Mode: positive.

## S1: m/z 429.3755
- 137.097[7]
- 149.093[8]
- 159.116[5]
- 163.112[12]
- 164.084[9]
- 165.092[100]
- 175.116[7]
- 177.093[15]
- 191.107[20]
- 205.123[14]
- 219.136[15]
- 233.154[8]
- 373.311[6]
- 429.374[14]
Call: Composition C29H49O2+; not identified further. Class: Prenol lipids. Retention time: 589 s.
Possible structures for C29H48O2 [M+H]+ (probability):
Cc1c(C)c2c(c(C)c1O)CCC(C)(C=CCC(C)CCCC(C)CCCC(C)C)O2, p=0.26
something else, p=0.74
Fragment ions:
137.097 = C9H13O+
165.092 = C10H13O2+
177.093 = C11H13O2+
191.107 = C12H15O2+
205.123 = C13H17O2+
233.154 = C15H21O2+
373.311 = C25H41O2+
429.374 = C29H49O2+ precursor

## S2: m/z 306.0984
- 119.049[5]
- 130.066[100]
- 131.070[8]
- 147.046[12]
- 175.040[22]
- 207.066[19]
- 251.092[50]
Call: Ion formula probably C15H16NO6+. Retention time: 190 s.
Possible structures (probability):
O=C1OC2C(O)COC2(O)C1(O)Cc1c[nH]c2ccccc12 as [M+H]+, p=0.12
O=C(O)C1OC([n+]2ccc3ccccc3c2)C(O)C(O)C1O as [M]+ (in silico), p=0.05
O=C(O)C1OC([n+]2cccc3ccccc32)C(O)C(O)C1O as [M]+ (in silico), p=0.05
something else, p=0.78
Fragment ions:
119.049 = C8H7O+
130.066 = C9H8N+
147.046 = C9H7O2+
175.040 = C10H7O3+
207.066 = C11H11O4+
251.092 = C13H15O5+

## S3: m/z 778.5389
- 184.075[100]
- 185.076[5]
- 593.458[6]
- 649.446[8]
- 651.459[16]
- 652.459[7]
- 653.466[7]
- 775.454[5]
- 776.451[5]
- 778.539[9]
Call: Lipid: PC 36:6 (C44H76NO8P, [M+H]+). Retention time: 599 s.
Fragment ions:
184.075 = C5H15NO4P+
651.459 = C41H64O4P+
778.539 = C44H77NO8P+ precursor

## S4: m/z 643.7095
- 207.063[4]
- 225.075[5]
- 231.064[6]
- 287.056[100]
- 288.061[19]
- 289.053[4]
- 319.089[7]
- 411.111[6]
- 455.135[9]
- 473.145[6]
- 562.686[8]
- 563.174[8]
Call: Unknown. Retention time: 207 s.

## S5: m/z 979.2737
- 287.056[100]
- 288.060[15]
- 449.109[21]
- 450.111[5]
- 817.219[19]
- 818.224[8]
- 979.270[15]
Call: C44H51O25+; most likely C44H51O25 as [M]+. No structure assigned. Class: Flavonoids. Retention time: 220 s.
Fragment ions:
287.056 = C15H11O6+
449.109 = C21H21O11+
979.270 = C44H51O25+ precursor

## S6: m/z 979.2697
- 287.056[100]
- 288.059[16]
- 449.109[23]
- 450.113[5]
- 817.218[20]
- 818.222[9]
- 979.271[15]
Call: C44H51O25+; most likely C44H51O25 as [M]+. No structure assigned. Class: Flavonoids. Retention time: 221 s.
Fragment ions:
287.056 = C15H11O6+
449.109 = C21H21O11+
979.271 = C44H51O25+ precursor

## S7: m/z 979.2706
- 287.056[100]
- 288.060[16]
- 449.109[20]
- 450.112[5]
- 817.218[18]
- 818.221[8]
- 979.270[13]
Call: C44H51O25+; most likely C44H51O25 as [M]+. No structure assigned. Retention time: 224 s.
Fragment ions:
287.056 = C15H11O6+
449.109 = C21H21O11+
979.270 = C44H51O25+ precursor

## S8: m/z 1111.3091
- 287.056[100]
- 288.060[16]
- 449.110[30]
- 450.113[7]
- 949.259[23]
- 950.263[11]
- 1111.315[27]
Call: No annotation. Retention time: 203 s.

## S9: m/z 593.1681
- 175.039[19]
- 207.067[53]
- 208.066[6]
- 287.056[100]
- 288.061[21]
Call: No confident match or formula. Retention time: 240 s.

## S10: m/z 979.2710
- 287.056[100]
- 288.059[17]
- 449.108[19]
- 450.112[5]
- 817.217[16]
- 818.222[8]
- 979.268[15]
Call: C44H51O25+; most likely C44H51O25 as [M]+. No structure assigned. Class: Flavonoids. Retention time: 213 s.
Fragment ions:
287.056 = C15H11O6+
979.268 = C44H51O25+ precursor

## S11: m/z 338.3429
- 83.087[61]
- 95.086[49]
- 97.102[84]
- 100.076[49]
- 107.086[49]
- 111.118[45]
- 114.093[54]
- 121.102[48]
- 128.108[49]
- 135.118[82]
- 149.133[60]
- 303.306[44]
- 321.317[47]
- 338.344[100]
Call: Composition C22H44NO+; not identified further. Class: Fatty Acyls. Retention time: 583 s.
Fragment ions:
83.087 = C6H11+
95.086 = C7H11+
97.102 = C7H13+
100.076 = C5H10NO+
107.086 = C8H11+
111.118 = C8H15+
114.093 = C6H12NO+
121.102 = C9H13+
128.108 = C7H14NO+
135.118 = C10H15+
149.133 = C11H17+
303.306 = C22H39+
321.317 = C22H41O+
338.344 = C22H44NO+ precursor

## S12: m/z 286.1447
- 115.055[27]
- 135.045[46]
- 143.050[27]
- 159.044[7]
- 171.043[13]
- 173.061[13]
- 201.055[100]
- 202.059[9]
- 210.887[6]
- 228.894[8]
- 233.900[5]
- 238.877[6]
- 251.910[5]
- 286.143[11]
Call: Composition C17H20NO3+; not identified further. Class: Benzodioxoles. Retention time: 641 s.
Fragment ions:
115.055 = C9H7+
135.045 = C8H7O2+
143.050 = C10H7O+
159.044 = C10H7O2+
173.061 = C11H9O2+
201.055 = C12H9O3+
286.143 = C17H20NO3+ precursor

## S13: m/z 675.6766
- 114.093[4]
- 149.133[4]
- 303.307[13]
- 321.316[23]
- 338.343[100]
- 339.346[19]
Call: Composition C44H87N2O2+; not identified further. Retention time: 584 s.
Fragment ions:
114.093 = C6H12NO+
149.133 = C11H17+
303.307 = C22H39+
321.316 = C22H41O+
338.343 = C22H44NO+

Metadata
Source given for the study: food metagenome
Acquired on: maXis
Study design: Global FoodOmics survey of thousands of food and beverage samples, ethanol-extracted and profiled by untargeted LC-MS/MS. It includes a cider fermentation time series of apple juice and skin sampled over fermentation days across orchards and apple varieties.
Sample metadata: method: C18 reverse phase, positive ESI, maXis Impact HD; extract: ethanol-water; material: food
Project: GFOP - Food - Plate1-26;28
MassIVE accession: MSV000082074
